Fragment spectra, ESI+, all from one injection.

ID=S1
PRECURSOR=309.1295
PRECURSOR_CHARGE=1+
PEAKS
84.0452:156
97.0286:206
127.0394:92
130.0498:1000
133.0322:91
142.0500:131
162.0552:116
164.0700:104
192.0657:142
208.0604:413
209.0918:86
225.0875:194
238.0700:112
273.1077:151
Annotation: Ion C11H21N2O8+, likely [M+H]+ of C11H20N2O8; structure open. Likely class: Carboxylic acids and derivatives. (p = 0.93). RT = 0.3 min.
Ranked candidates for C11H20N2O8 [M+H]+: NC(=O)CCC(NCC(=O)C(O)C(O)C(O)CO)C(=O)O: 45%; NC(=O)CCC(NC(C=O)C(O)C(O)C(O)CO)C(=O)O (in silico): 3%; something else: 52%
Annotated peaks: 84.0452 = C4H6NO+; 97.0286 = C5H5O2+; 127.0394 = C6H7O3+; 130.0498 = C5H8NO3+; 142.0500 = C6H8NO3+; 162.0552 = C9H8NO2+; 164.0700 = C9H10NO2+; 192.0657 = C10H10NO3+; 208.0604 = C10H10NO4+; 209.0918 = C10H13N2O3+; 225.0875 = C10H13N2O4+; 238.0700 = C11H12NO5+; 273.1077 = C11H17N2O6+

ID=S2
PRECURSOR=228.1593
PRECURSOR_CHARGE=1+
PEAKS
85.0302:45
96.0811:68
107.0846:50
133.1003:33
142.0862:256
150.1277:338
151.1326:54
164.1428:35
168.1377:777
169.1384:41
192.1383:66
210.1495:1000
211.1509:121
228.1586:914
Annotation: Ion C12H22NO3+, likely [M+H]+ of C12H21NO3; structure open. (p = 0.99). RT = 0.4 min.
Annotated peaks: 96.0811 = C6H10N+; 107.0846 = C8H11+; 142.0862 = C7H12NO2+; 150.1277 = C10H16N+; 168.1377 = C10H18NO+; 192.1383 = C12H18NO+; 210.1495 = C12H20NO2+; 228.1586 = C12H22NO3+ precursor

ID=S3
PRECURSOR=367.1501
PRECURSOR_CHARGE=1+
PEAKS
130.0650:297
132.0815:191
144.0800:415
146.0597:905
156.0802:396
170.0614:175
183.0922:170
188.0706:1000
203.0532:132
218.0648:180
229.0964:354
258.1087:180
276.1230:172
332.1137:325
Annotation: Level 3: C17H22N2O7 | [M+H]+ | 1-beta-D-Glucopyranosyl-L-tryptophan or isomer | NC(Cc1cn(C2OC(CO)C(O)C(O)C2O)c2ccccc12)C(=O)O. Compound class: Nucleosides, nucleotides, and analogues / Nucleoside and nucleotide analogues. RT = 0.9 min.
Annotated peaks: 130.0650 = C9H8N+; 132.0815 = C9H10N+; 144.0800 = C10H10N+; 146.0597 = C9H8NO+; 156.0802 = C11H10N+; 183.0922 = C12H11N2+; 188.0706 = C11H10NO2+; 218.0648 = C8H12NO6+; 229.0964 = C13H13N2O2+; 258.1087 = C12H18O6+•; 276.1230 = C15H18NO4+; 332.1137 = C17H18NO6+

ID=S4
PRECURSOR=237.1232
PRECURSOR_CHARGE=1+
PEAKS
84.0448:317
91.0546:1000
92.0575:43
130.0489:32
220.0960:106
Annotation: Ion C12H17N2O3+, likely [M+H]+ of C12H16N2O3; structure open. Likely class: Carboxylic acids and derivatives. (p = 0.95). RT = 1.0 min.
Ranked candidates for C12H16N2O3 [M+H]+: 5-amino-2-(benzylamino)-5-oxopentanoic acid, NC(=O)CCC(NCc1ccccc1)C(=O)O: 35%; something else: 65%
Annotated peaks: 84.0448 = C4H6NO+; 91.0546 = C7H7+; 220.0960 = C12H14NO3+

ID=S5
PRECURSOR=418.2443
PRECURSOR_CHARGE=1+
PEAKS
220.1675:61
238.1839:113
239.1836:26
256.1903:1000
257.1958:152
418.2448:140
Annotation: Ion C20H36NO8+, likely [M+H]+ of C20H35NO8; structure open. (p = 0.92). RT = 1.6 min.
Annotated peaks: 256.1903 = C14H26NO3+; 418.2448 = C20H36NO8+ precursor

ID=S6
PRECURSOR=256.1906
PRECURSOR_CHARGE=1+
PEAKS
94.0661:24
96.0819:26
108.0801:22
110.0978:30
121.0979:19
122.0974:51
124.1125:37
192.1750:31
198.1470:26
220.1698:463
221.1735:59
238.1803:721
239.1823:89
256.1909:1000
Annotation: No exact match. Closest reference: delta-Undecalactone, CCCCCCC1CCCC(=O)O1 ([M+H]+ 185.1536), shifted by +71.0371 (+C3H5NO). (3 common, 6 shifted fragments) So [M+H]+ of C14H25NO3. The formula is firmer than the structure. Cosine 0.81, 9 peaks. RT = 2.6 min.
Annotated peaks: 220.1698 = C14H22NO+; 238.1803 = C14H24NO2+; 256.1909 = C14H26NO3+ precursor

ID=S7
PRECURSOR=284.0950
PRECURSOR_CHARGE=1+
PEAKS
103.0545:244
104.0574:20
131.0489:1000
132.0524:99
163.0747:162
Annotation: Composition C13H18NO4S+; not identified further. Likely class: Carboxylic acids and derivatives. (p = 1.00). RT = 2.8 min.
Annotated peaks: 103.0545 = C8H7+; 131.0489 = C9H7O+; 163.0747 = C10H11O2+

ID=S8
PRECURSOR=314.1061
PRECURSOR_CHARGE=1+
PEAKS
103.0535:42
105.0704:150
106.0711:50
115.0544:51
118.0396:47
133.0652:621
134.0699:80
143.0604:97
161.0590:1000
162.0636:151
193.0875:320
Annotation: Composition C14H20NO5S+; not identified further. (p = 0.99). RT = 3.1 min.
Annotated peaks: 103.0535 = C8H7+; 105.0704 = C8H9+; 115.0544 = C9H7+; 133.0652 = C9H9O+; 161.0590 = C10H9O2+

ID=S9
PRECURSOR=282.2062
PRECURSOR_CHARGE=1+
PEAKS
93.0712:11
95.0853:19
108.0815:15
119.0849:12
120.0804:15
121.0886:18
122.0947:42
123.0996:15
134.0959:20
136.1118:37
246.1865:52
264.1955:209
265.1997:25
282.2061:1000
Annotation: Ion C16H28NO3+, likely [M+H]+ of C16H27NO3; structure open. (p = 0.71). RT = 3.5 min.
Annotated peaks: 95.0853 = C7H11+; 108.0815 = C7H10N+; 119.0849 = C9H11+; 120.0804 = C8H10N+; 134.0959 = C9H12N+; 136.1118 = C9H14N+; 246.1865 = C16H24NO+; 264.1955 = C16H26NO2+; 282.2061 = C16H28NO3+ precursor

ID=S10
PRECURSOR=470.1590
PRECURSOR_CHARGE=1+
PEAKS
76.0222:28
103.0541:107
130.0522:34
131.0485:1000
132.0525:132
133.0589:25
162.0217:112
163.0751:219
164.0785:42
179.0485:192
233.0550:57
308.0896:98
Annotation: Ion C20H28N3O8S+, likely [M+H]+ of C20H27N3O8S; structure open. Likely class: Carboxylic acids and derivatives. (p = 0.99). RT = 3.5 min.
Ranked candidates for C20H27N3O8S [M+H]+: COc1cc(C=CCSCC(NC(=O)CCC(N)C(=O)O)C(=O)NCC(=O)O)ccc1O: 23%; COc1cc(C=CCNC(CCC(=O)NC(CS)C(=O)NCC(=O)O)C(=O)O)ccc1O (in silico): 5%; something else: 72%
Annotated peaks: 103.0541 = C8H7+; 131.0485 = C9H7O+; 162.0217 = C5H8NO3S+; 163.0751 = C10H11O2+; 233.0550 = C11H9N2O4+

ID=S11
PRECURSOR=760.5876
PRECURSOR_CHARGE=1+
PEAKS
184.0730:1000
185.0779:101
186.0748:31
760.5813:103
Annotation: Ion C42H83NO8P+, likely [M+H]+ of C42H82NO8P; structure open. Likely class: Glycerophospholipids. (p = 0.98). RT = 6.4 min.
Annotated peaks: 184.0730 = C5H15NO4P+; 760.5813 = C42H83NO8P+ precursor

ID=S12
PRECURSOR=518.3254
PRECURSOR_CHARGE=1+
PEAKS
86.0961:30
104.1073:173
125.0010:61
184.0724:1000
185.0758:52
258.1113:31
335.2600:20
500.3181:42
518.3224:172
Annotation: Fragments are those of a lysophosphatidylcholine. Mass fits LPC 18:3, C26H48NO7P, as [M+H]+. RT = 6.5 min.
Annotated peaks: 104.1073 = C5H14NO+; 125.0010 = C2H6O4P+; 184.0724 = C5H15NO4P+; 518.3224 = C26H49NO7P+ precursor

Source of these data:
Source given for the study: food metagenome
Instrument: maXis
Preparation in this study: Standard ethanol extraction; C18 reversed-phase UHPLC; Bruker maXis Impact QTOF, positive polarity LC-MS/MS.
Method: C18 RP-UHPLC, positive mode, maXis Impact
Material: fruit chop - honeydew
Extract: ethanol
Dataset: GFOP - Food - Plate20 fruit/veg
Tags: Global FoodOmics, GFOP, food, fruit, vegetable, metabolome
